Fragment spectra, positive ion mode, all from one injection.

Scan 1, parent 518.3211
data = [(518.3192,11.7,"precursor"),(516.3728,4.7),(515.3303,8.3),(497.3636,4.5),(481.3322,4.8,"C24H50O7P+"),(479.3125,7.1),(463.3297,3.7),(460.2478,30.0),(459.2468,100.0,"C21H41NaO7P+"),(453.2265,4.5),(359.2812,3.9),(331.2265,4.3,"C21H31O3+"),(315.2864,6.2),(314.2748,8.0),(313.2716,34.4),(258.1160,3.7),(249.1601,3.9),(240.1618,3.9),(215.1464,4.0),(215.0904,4.2),(192.1481,3.9),(185.1356,5.1),(184.0734,25.1),(164.9908,4.4),(161.1387,3.7),(146.9833,38.0),(146.1109,4.5),(143.0937,4.0),(135.1209,3.6),(121.1003,6.0),(119.0832,4.8),(105.1118,11.3),(104.1079,32.1,"C5H14NO+"),(104.0834,6.9),(86.0951,8.2),(82.0643,5.3)]
Identity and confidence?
Lipid LPC 16:0 (C24H50NO7P, [M+Na]+); chains and positions are not fixed. Confidence 0.91. Retention 3.6 min.

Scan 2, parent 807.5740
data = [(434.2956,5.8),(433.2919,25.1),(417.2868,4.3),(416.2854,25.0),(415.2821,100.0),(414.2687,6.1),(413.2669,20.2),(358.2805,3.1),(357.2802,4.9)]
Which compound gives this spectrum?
Ion formula C48H80NaO8+; adduct and structure open. Confidence 1.00. Retention 3.2 min.

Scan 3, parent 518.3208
data = [(516.3112,3.4),(500.2755,5.0),(484.3607,3.4),(480.3121,4.9,"C23H47NO7P+"),(459.2447,36.7),(457.3286,3.2),(351.2514,4.7),(350.1279,3.2),(317.1968,3.4),(313.2767,13.8,"C19H37O3+"),(277.1735,3.3),(207.1310,4.7),(189.1654,6.5,"C14H21+"),(187.1535,5.4),(184.0742,100.0),(176.9964,3.5),(176.9610,4.0),(173.1277,3.2),(173.0962,3.4),(164.0835,4.4),(161.1304,3.4),(159.1284,3.8),(157.0438,4.1),(149.1402,3.4),(146.9820,14.8,"C2H5NaO4P+"),(142.0736,3.3),(135.1207,4.4),(133.1013,3.5),(133.0844,3.4),(124.9990,5.4),(121.8700,3.2),(107.0865,3.6),(105.0717,6.0),(104.1068,25.1,"C5H14NO+"),(103.0451,4.3),(86.0945,4.4)]
What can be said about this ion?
Ion formula C24H50NNaO7P+; adduct and structure open. Class: Glycerophospholipids. Confidence 1.00. Retention 3.6 min.

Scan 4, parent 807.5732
data = [(434.2948,5.0),(433.2917,24.4),(417.2842,2.4),(416.2853,22.7),(415.2812,87.8,"C24H40NaO4+"),(414.2695,28.6),(413.2667,100.0),(358.2810,2.6),(357.2779,3.6)]
Which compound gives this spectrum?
Ion formula C48H80NaO8+; adduct and structure open. Confidence 1.00. Retention 3.2 min.

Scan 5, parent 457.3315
data = [(439.3195,20.8,"C29H43O3+"),(421.3091,12.4,"C29H41O2+"),(411.3243,18.5,"C28H43O2+"),(393.3135,13.5,"C28H41O+"),(355.2620,12.0,"C24H35O2+"),(245.1546,20.2,"C16H21O2+"),(233.1540,33.3,"C15H21O2+"),(231.1383,32.5,"C15H19O2+"),(217.1586,16.6,"C15H21O+"),(201.1658,24.8,"C15H21+"),(199.1485,24.8,"C15H19+"),(193.1592,23.7,"C13H21O+"),(189.1643,42.7,"C14H21+"),(187.1486,38.5,"C14H19+"),(185.1334,45.7,"C14H17+"),(177.1633,19.3,"C13H21+"),(175.1487,38.5,"C13H19+"),(173.1330,21.2,"C13H17+"),(171.1178,11.4,"C13H15+"),(163.1486,11.1,"C12H19+"),(161.1327,29.4,"C12H17+"),(159.1177,17.8,"C12H15+"),(157.1032,13.2),(149.1335,16.2,"C11H17+"),(149.0967,100.0,"C10H13O+"),(147.1174,17.3,"C11H15+"),(145.1018,20.0,"C11H13+"),(135.1178,20.1,"C10H15+"),(133.1018,23.3,"C10H13+"),(131.0856,14.0,"C10H11+"),(121.1014,16.2,"C9H13+"),(119.0864,23.9,"C9H11+"),(109.1009,17.9,"C8H13+"),(107.0856,14.4,"C8H11+"),(105.0705,14.0,"C8H9+"),(95.0856,11.9,"C7H11+")]
Annotation?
Ion formula C29H45O4+; adduct and structure open. Confidence 1.00. Retention 3.5 min.

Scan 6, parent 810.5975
data = [(810.5909,34.1),(753.5208,5.2),(752.5305,14.3),(752.4378,2.9),(751.5228,25.5,"C41H77NaO8P+"),(750.5596,4.5),(629.5369,3.4),(628.6024,3.9),(628.5364,9.7),(628.4578,4.6),(627.5328,33.6),(626.5809,5.0),(625.5244,2.8),(607.5574,3.1),(606.5540,10.0),(605.5471,16.5),(554.4518,2.8),(526.3257,3.9),(467.2531,5.2,"C23H41NaO6P+"),(337.7378,2.9),(267.2704,3.2),(265.2495,5.2,"C16H34NaO+"),(207.9972,3.0),(185.0744,3.9),(184.0737,100.0),(184.0099,3.7),(177.1649,3.1),(164.9923,9.6,"C2H7NaO5P+"),(147.9844,3.0),(146.9820,59.0,"C2H5NaO4P+"),(146.9591,4.9),(146.9279,4.6),(124.9940,3.2),(98.9783,3.1),(97.1031,3.3),(86.0828,4.5)]
Best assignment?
Ion formula C44H86NNaO8P+; adduct and structure open. Confidence 0.95. Retention 6.2 min.

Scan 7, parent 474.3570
data = [(457.3315,21.0,"C29H45O4+"),(440.3228,13.3),(439.3193,62.1,"C29H43O3+"),(421.3088,28.7,"C29H41O2+"),(412.3301,16.3),(411.3251,70.2,"C28H43O2+"),(393.3142,31.4,"C28H41O+"),(245.1540,21.2,"C16H21O2+"),(233.1549,39.4,"C15H21O2+"),(231.1388,34.6,"C15H19O2+"),(227.1785,13.0,"C17H23+"),(217.1604,24.9,"C15H21O+"),(207.1762,14.7,"C14H23O+"),(207.1392,11.8,"C13H19O2+"),(203.1440,19.1,"C14H19O+"),(201.1648,16.4,"C15H21+"),(199.1501,29.1,"C15H19+"),(193.1596,34.3,"C13H21O+"),(189.1650,41.4,"C14H21+"),(187.1480,30.7,"C14H19+"),(185.1329,34.7,"C14H17+"),(177.1640,33.3,"C13H21+"),(175.1490,34.4,"C13H19+"),(173.1338,27.6,"C13H17+"),(171.1167,12.2,"C13H15+"),(163.1486,13.5,"C12H19+"),(161.1330,23.2,"C12H17+"),(159.1193,19.1),(149.1328,21.8,"C11H17+"),(149.0974,100.0,"C10H13O+"),(147.1171,13.4,"C11H15+"),(145.1031,14.5),(133.1013,19.1,"C10H13+"),(121.1017,24.5,"C9H13+"),(109.1014,14.5,"C8H13+"),(107.0866,18.9,"C8H11+")]
Annotation?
Likely formula C29H44O4 ([M+NH4]+, ion C29H48NO4+). Confidence 0.99. Retention 3.5 min.
Ranked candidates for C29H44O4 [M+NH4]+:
  CC(C)=CCCC1=C2C(CC3(C)C2CC(O)C2C4(C)CCC(O)C(C)C4CCC23C)OC1=O: 6%
  30-Norhederagenin, C=C1CCC2(C(=O)O)CCC3(C)C(=CCC4C5(C)CCC(O)C(C)(CO)C5CCC43C)C2C1: 3%
  CC1CCCC2(C(=O)O)CCC3(C)C(=CCC4C5(C)CC(=O)C(O)C(C)(C)C5CCC43C)C12: 3%
  not listed: 88%

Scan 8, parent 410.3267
data = [(358.2819,19.6),(357.2782,100.0,"C24H37O2+"),(339.2671,7.0,"C24H35O+"),(321.2570,7.3,"C24H33+"),(275.2002,10.1),(263.2027,6.6),(261.1851,14.3),(249.1863,6.6),(247.1698,17.0),(243.2115,9.2),(235.1698,5.2),(229.1954,6.4),(221.1530,11.2,"C14H21O2+"),(215.1805,14.6,"C16H23+"),(211.1482,4.8),(207.1388,6.5),(203.1786,5.4),(201.1638,10.4,"C15H21+"),(195.1385,11.5,"C12H19O2+"),(189.1638,8.6,"C14H21+"),(187.1492,4.2,"C14H19+"),(181.1218,4.8,"C11H17O2+"),(177.1637,5.5),(175.1483,11.5,"C13H19+"),(163.1488,10.5,"C12H19+"),(161.1317,10.6,"C12H17+"),(149.1336,9.7,"C11H17+"),(147.1166,12.2,"C11H15+"),(145.1010,5.4,"C11H13+"),(135.1182,11.0,"C10H15+"),(133.0999,8.5),(121.1004,6.0,"C9H13+"),(119.0862,6.5,"C9H11+"),(109.1021,7.7,"C8H13+"),(107.0858,6.3,"C8H11+"),(95.0859,7.5,"C7H11+")]
Identity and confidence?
Formula C24H40O4, ion [M+NH4]+. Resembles Deoxycholic acid (CC(CCC(=O)O)C1CCC2C3CCC4CC(O)CCC4(C)C3CC(O)C12C) but not peak for peak; possibly an isomer. Ambiguous: ChenoDeoxyCholic acid (CC(CCC(=O)O)C1CCC2C3C(O)CC4CC(O)CCC4(C)C3CCC12C) fits too. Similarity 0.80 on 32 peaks. Retention 3.2 min.

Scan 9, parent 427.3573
data = [(410.3484,14.3),(409.3451,35.8,"C29H45O+"),(369.3187,11.0,"C26H41O+"),(269.2260,11.4,"C20H29+"),(255.2119,14.5,"C19H27+"),(241.1942,15.0,"C18H25+"),(229.1951,17.4,"C17H25+"),(227.1803,12.9,"C17H23+"),(216.1843,18.0),(215.1806,72.8,"C16H23+"),(213.1638,12.1,"C16H21+"),(207.1739,11.8,"C14H23O+"),(203.1811,33.5,"C15H23+"),(202.1647,14.5),(201.1649,100.0,"C15H21+"),(199.1480,14.3,"C15H19+"),(189.1637,67.6,"C14H21+"),(187.1485,47.4,"C14H19+"),(177.1647,47.4,"C13H21+"),(175.1484,81.2,"C13H19+"),(173.1338,31.9,"C13H17+"),(163.1481,15.6,"C12H19+"),(161.1329,48.9,"C12H17+"),(159.1178,42.6,"C12H15+"),(149.1323,36.0,"C11H17+"),(147.1173,45.3,"C11H15+"),(145.1020,28.0,"C11H13+"),(135.1178,37.6,"C10H15+"),(133.1021,35.5,"C10H13+"),(131.0866,16.1,"C10H11+"),(121.1024,17.2,"C9H13+"),(119.0866,44.3,"C9H11+"),(109.1008,30.4,"C8H13+"),(107.0853,27.2,"C8H11+"),(105.0712,24.0,"C8H9+"),(95.0846,18.0,"C7H11+")]
Identity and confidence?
Ion formula C29H47O2+; adduct and structure open. Confidence 1.00. Retention 5.8 min.

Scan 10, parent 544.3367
data = [(544.3347,9.1,"precursor"),(542.4084,4.8),(495.2594,5.1),(486.2706,19.8),(485.2638,100.0,"C23H43NaO7P+"),(485.1569,7.5),(478.4403,5.1),(441.2337,10.8),(339.2927,26.2),(292.1138,5.6),(290.1668,5.9),(287.0848,5.0),(257.1538,6.1),(241.1936,5.7),(235.1640,4.8),(224.2154,5.4),(224.1379,6.9),(214.0869,5.3,"C13H12NO2+"),(204.1896,5.6),(192.0542,5.9),(169.1419,4.8),(167.1150,4.8),(165.1310,5.3),(163.0825,5.0),(149.1353,7.3),(147.0748,4.8),(146.9796,26.9),(140.0724,8.9),(137.1327,4.8,"C10H17+"),(136.0691,5.0),(104.1077,17.6,"C5H14NO+"),(103.0552,10.1,"C8H7+"),(99.0577,5.7),(97.0797,4.8),(95.0858,5.9,"C7H11+"),(86.0968,5.3,"C5H12N+")]
Best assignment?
Lipid LPC 18:1 (C26H52NO7P, [M+Na]+); chains and positions are not fixed. Another ion of the same compound would help confirm this. Confidence 0.93. Retention 3.8 min.

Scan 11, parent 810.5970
data = [(810.5958,57.3,"precursor"),(808.5820,2.8),(807.6399,1.1),(754.5307,1.2),(753.5308,7.1),(752.5261,20.2),(751.5220,42.1,"C41H77NaO8P+"),(750.5765,4.4,"C42H82NNaO6P+"),(749.5003,1.7),(629.5383,4.8),(628.5329,21.3),(627.5310,53.5),(626.5819,5.0),(626.5180,1.4),(625.5193,2.3),(607.5577,3.3),(606.5511,11.1),(605.5494,22.1),(526.3237,2.1),(506.3589,1.1),(504.3431,1.3),(469.2672,1.7),(467.2517,4.3,"C23H41NaO6P+"),(267.2690,2.4),(265.2537,1.9),(184.0738,9.1),(164.9921,10.7,"C2H7NaO5P+"),(149.1337,1.1),(147.9840,1.6),(146.9826,100.0,"C2H5NaO4P+"),(137.1349,1.3),(123.1188,1.1),(121.1010,1.1),(111.1167,1.1),(95.0854,1.8),(86.0973,4.8,"C5H12N+")]
Identity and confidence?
Ion formula C44H86NNaO8P+; adduct and structure open. Confidence 0.94. Retention 5.7 min.

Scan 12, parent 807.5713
data = [(807.5602,1.7),(495.3003,1.5),(466.2943,1.1),(456.3045,1.2),(456.2489,1.2),(449.3473,1.3),(435.3006,1.1),(434.2971,7.0),(433.2916,28.9),(417.2874,6.6),(416.2854,24.6),(416.2251,2.7),(415.2809,100.0,"C24H40NaO4+"),(415.1592,1.8),(414.2730,5.9),(413.2663,19.0),(413.1840,1.7),(411.2505,1.2),(410.3254,1.4),(399.2859,2.2),(358.2849,1.8),(312.2551,1.6),(285.2658,1.0),(184.0740,2.2),(106.0519,1.9),(95.0867,1.1),(93.0724,1.2)]
Identity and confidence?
Ion formula C48H80NaO8+; adduct and structure open. Confidence 0.97. Retention 3.4 min.

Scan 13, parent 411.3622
data = [(411.3602,21.3,"precursor"),(393.3525,20.3,"C29H45+"),(283.2414,14.5,"C21H31+"),(257.2265,19.1,"C19H29+"),(243.2131,30.1),(229.1958,23.0,"C17H25+"),(217.1942,40.9,"C16H25+"),(215.1802,42.6,"C16H23+"),(205.1960,18.4),(203.1801,100.0,"C15H23+"),(201.1641,40.9,"C15H21+"),(193.1607,14.6),(192.1819,16.2),(191.1811,81.3,"C14H23+"),(189.1640,52.2,"C14H21+"),(187.1479,35.9,"C14H19+"),(177.1644,69.4,"C13H21+"),(176.1511,17.8),(175.1493,82.4,"C13H19+"),(173.1326,25.8,"C13H17+"),(163.1490,30.3,"C12H19+"),(161.1335,65.7,"C12H17+"),(159.1185,33.8,"C12H15+"),(149.1331,44.3,"C11H17+"),(147.1182,69.3,"C11H15+"),(145.1034,22.2),(135.1175,71.8,"C10H15+"),(133.1009,59.7,"C10H13+"),(123.1180,42.0,"C9H15+"),(121.1018,54.8,"C9H13+"),(119.0862,52.2,"C9H11+"),(109.1019,91.3,"C8H13+"),(107.0862,74.1,"C8H11+"),(105.0698,34.9,"C8H9+"),(95.0864,48.5,"C7H11+"),(93.0697,19.9,"C7H9+")]
Identity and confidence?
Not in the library, but it fragments like Soyaspongenol C (CC1(C)C=CC2(C)CCC3(C)C(=CCC4C5(C)CCC(O)C(C)(CO)C5CCC43C)C2C1) offset by -30.0106 = -CH2O. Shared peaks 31, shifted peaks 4. Likely C29H46O, observed as [M+H]+. Treat the relationship as a lead only. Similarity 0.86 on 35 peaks. Retention 5.6 min.

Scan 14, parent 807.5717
data = [(435.3017,2.4),(434.2953,5.7),(433.2919,24.1),(417.2863,4.4),(416.2844,28.1),(415.2809,100.0,"C24H40NaO4+"),(414.2699,27.1),(413.2668,93.6),(358.2789,2.8),(357.2782,3.4),(184.0742,1.2)]
What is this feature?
Ion formula C48H80NaO8+; adduct and structure open. Class: Steroids and steroid derivatives. Confidence 1.00. Retention 3.3 min.

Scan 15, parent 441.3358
data = [(441.3357,33.4,"precursor"),(423.3248,32.8,"C29H43O2+"),(299.2596,36.1),(245.1564,40.0,"C16H21O2+"),(233.1549,48.1,"C15H21O2+"),(231.1356,31.7),(227.1824,36.7),(219.1417,34.0),(217.1602,49.4),(213.1658,37.1,"C16H21+"),(205.1614,36.7),(201.1656,62.8,"C15H21+"),(199.1499,40.5,"C15H19+"),(191.1812,37.5,"C14H23+"),(189.1651,97.7,"C14H21+"),(187.1489,91.1,"C14H19+"),(177.1647,51.9,"C13H21+"),(175.1495,64.3,"C13H19+"),(173.1320,78.2,"C13H17+"),(171.1191,49.2),(161.1322,59.8,"C12H17+"),(159.1184,60.2,"C12H15+"),(157.1006,47.7,"C12H13+"),(149.1324,65.6,"C11H17+"),(149.0995,30.9),(147.1169,70.6,"C11H15+"),(145.1032,57.7),(135.1167,100.0,"C10H15+"),(133.1013,62.5,"C10H13+"),(123.1169,48.3,"C9H15+"),(121.1015,71.1,"C9H13+"),(119.0862,59.5,"C9H11+"),(109.1003,61.6,"C8H13+"),(107.0864,47.1,"C8H11+"),(105.0692,34.9,"C8H9+"),(95.0861,59.1,"C7H11+")]
Annotation?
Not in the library, but it fragments like Betulonic acid (C=C(C)C1CCC2(C(=O)O)CCC3(C)C(CCC4C5(C)CCC(=O)C(C)(C)C5CCC43C)C12) offset by -14.0157 = -CH2. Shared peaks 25, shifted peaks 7. So [M+H]+ of C29H44O3. The link is tentative. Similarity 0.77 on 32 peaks. Retention 3.3 min.

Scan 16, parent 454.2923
data = [(439.3205,13.0),(421.3105,13.3),(411.3243,13.2),(393.3164,20.3),(314.2758,18.8),(313.2731,100.0,"C19H37O3+"),(245.1548,12.6,"C16H21O2+"),(233.1556,22.3,"C15H21O2+"),(231.1377,18.7,"C15H19O2+"),(217.1611,19.6,"C15H21O+"),(205.1610,12.6,"C14H21O+"),(203.1787,14.5,"C15H23+"),(201.1662,17.0,"C15H21+"),(199.1487,28.0,"C15H19+"),(193.1615,18.2),(189.1637,41.9,"C14H21+"),(187.1490,40.7,"C14H19+"),(185.1348,35.4),(177.1665,17.1),(175.1483,35.2,"C13H19+"),(173.1342,26.5,"C13H17+"),(171.1167,12.5,"C13H15+"),(163.1482,14.7,"C12H19+"),(161.1324,21.5,"C12H17+"),(159.1175,19.6,"C12H15+"),(149.1321,15.4,"C11H17+"),(149.0977,74.8,"C10H13O+"),(147.1175,23.3,"C11H15+"),(145.1016,24.8,"C11H13+"),(135.1179,19.9,"C10H15+"),(133.1019,21.1,"C10H13+"),(121.1007,17.5,"C9H13+"),(119.0858,21.8,"C9H11+"),(109.1021,15.2,"C8H13+"),(107.0862,22.2,"C8H11+"),(95.0862,18.7,"C7H11+")]
Which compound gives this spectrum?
Level 3: LPE 16:0 | C21H44NO7P | [M+H]+. Branching and the place of the chain on the backbone are not determined. Retention 3.5 min.

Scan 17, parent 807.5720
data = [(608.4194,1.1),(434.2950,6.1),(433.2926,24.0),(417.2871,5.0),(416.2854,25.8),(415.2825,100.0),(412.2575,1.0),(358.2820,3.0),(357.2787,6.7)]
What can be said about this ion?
Ion formula C48H80NaO8+; adduct and structure open. Class: Steroids and steroid derivatives. Confidence 0.97. Retention 3.2 min.

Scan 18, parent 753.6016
data = [(360.2968,22.9),(359.2951,100.0,"C24H39O2+"),(341.2834,13.9,"C24H37O+"),(324.2752,5.2),(323.2735,21.5,"C24H35+"),(277.2197,6.3),(263.2037,7.8,"C17H27O2+"),(249.1868,5.5,"C16H25O2+"),(245.2244,9.0),(235.1687,7.2,"C15H23O2+"),(231.2136,4.8),(223.1716,9.2,"C14H23O2+"),(221.1530,8.2,"C14H21O2+"),(217.1941,11.3,"C16H25+"),(213.1671,4.5),(209.1572,15.8),(205.1978,6.3),(205.1595,11.0,"C14H21O+"),(195.1369,16.0,"C12H19O2+"),(191.1827,5.6),(191.1491,6.4),(189.1642,6.6,"C14H21+"),(181.1225,8.2,"C11H17O2+"),(179.1078,4.6,"C11H15O2+"),(177.1658,13.8,"C13H21+"),(177.1293,6.0,"C12H17O+"),(175.1487,5.1,"C13H19+"),(163.1484,19.2,"C12H19+"),(151.1498,4.5,"C11H19+"),(151.1135,6.1,"C10H15O+"),(149.1341,13.9,"C11H17+"),(147.1146,5.0),(135.1173,11.3,"C10H15+"),(123.1166,5.4,"C9H15+"),(121.1010,5.1,"C9H13+"),(109.1028,8.4,"C8H13+")]
What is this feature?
Ion formula C48H81O6+; adduct and structure open. Class: Steroids and steroid derivatives. Confidence 1.00. Retention 4.2 min.

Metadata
Sample origin: Mus musculus
Mass spectrometer: impact
Sample: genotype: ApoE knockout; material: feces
Data set: ApoE-Knockout Mice Hypoxia Antibiotics
Accession: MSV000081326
